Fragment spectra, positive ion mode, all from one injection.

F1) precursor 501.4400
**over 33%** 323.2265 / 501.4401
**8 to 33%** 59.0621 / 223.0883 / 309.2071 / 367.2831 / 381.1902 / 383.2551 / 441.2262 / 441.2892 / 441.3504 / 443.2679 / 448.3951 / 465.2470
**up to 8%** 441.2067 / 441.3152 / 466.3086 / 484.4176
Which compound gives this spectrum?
Not annotated. Retention time: 3.2 min.

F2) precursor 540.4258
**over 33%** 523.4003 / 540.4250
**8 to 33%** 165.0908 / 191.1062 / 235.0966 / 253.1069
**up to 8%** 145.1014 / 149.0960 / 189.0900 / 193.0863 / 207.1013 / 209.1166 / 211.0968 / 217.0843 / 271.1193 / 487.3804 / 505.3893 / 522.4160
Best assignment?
Best ion formula, uncertain: C31H58NO6+. Retention time: 3.3 min.
Fragment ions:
- m/z 540.4250 C31H58NO6+ precursor
- m/z 523.4003 C31H55O6+ (NH3 lost)
- m/z 522.4160 C31H56NO5+ (H2O lost)
- m/z 505.3893 C31H53O5+ (H2O + NH3 lost)
- m/z 253.1069 C13H17O5+
- m/z 235.0966 C13H15O4+
- m/z 211.0968 C11H15O4+
- m/z 209.1166 C12H17O3+
- m/z 207.1013 C12H15O3+
- m/z 193.0863 C11H13O3+
- m/z 191.1062 C12H15O2+
- m/z 165.0908 C10H13O2+
- m/z 149.0960 C10H13O+

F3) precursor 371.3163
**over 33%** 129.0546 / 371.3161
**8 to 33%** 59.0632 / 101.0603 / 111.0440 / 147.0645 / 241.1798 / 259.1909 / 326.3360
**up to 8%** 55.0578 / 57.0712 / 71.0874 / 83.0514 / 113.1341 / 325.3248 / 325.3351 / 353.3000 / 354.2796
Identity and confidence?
Composition C22H43O4+; not identified further. Likely class: Fatty Acyls. Retention time: 3.4 min.
Fragment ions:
- m/z 371.3161 C22H43O4+ precursor
- m/z 259.1909 C14H27O4+
- m/z 241.1798 C14H25O3+
- m/z 147.0645 C6H11O4+
- m/z 129.0546 C6H9O3+
- m/z 111.0440 C6H7O2+
- m/z 101.0603 C5H9O2+

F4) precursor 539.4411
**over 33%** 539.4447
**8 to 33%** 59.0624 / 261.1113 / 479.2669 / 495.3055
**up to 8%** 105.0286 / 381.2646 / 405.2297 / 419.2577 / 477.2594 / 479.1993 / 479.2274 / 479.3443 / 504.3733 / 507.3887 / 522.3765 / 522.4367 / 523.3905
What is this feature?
Unknown. Retention time: 3.5 min.

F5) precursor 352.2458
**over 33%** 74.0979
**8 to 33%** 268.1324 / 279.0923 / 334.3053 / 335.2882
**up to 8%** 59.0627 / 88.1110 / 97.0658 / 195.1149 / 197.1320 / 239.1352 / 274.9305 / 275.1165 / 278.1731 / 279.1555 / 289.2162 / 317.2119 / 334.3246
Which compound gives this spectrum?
No confident match or formula. Retention time: 3.7 min.

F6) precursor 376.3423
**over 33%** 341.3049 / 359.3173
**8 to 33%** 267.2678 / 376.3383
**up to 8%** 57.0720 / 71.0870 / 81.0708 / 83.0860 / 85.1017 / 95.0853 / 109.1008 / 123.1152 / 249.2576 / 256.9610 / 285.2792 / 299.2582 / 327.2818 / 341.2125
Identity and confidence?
C21H46NO4+; most likely C21H42O4 as [M+NH4]+. No structure assigned. Likely class: Glycerolipids. Retention time: 3.7 min.
Fragment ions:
- m/z 376.3383 C21H46NO4+ precursor
- m/z 359.3173 C21H43O4+ (NH3 lost)
- m/z 341.3049 C21H41O3+ (H2O + NH3 lost)
- m/z 285.2792 C18H37O2+ (C3H9NO2 lost)
- m/z 267.2678 C18H35O+

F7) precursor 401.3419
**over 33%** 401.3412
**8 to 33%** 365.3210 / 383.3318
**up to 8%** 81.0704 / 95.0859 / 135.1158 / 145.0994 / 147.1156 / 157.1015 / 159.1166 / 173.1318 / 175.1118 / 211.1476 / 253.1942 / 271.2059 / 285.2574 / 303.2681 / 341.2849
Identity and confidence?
C27H45O2+; most likely C27H44O2 as [M+H]+. No structure assigned. Likely class: Steroids and steroid derivatives. Retention time: 3.7 min.
Fragment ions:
- m/z 401.3412 C27H45O2+ precursor
- m/z 383.3318 C27H43O+ (H2O lost)
- m/z 365.3210 C27H41+ (2 H2O lost)
- m/z 341.2849 C24H37O+ (C3H8O lost)
- m/z 303.2681 C21H35O+ (C6H10O lost)
- m/z 285.2574 C21H33+
- m/z 271.2059 C19H27O+
- m/z 211.1476 C16H19+
- m/z 175.1118 C12H15O+
- m/z 173.1318 C13H17+
- m/z 159.1166 C12H15+
- m/z 157.1015 C12H13+
- m/z 95.0859 C7H11+
- m/z 81.0704 C6H9+
Chance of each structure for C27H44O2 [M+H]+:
- 7-Oxocholesterol, CC(C)CCCC(C)C1CCC2C3C(=O)C=C4CC(O)CCC4(C)C3CCC12C 0.24
- CC1=C(C=CC2=CCCC3(C)C2CCC3C(C)CCCC(C)C)CC(O)CC1O 0.13
- 7-Dehydrocholesterol 5,6-oxide, CC(C)CCCC(C)C1CCC2C3=CC4OC45CC(O)CCC5(C)C3CCC21C 0.13
- CC(C)CCCC(C)C1CCC2C3C(=O)C4OC45CCCCC5(C)C3CCC12C 0.09
- other 0.41

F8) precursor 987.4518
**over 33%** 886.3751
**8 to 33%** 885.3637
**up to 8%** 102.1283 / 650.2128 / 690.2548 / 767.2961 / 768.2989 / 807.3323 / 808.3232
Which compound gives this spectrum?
Unknown. Retention time: 4.0 min.

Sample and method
Organism: Mus musculus
Material: macrophages
Genotype: RAGE knockout
Treatment: adipocyte conditioned medium, palmitate + oleate
Method: QTOF positive mode
Study: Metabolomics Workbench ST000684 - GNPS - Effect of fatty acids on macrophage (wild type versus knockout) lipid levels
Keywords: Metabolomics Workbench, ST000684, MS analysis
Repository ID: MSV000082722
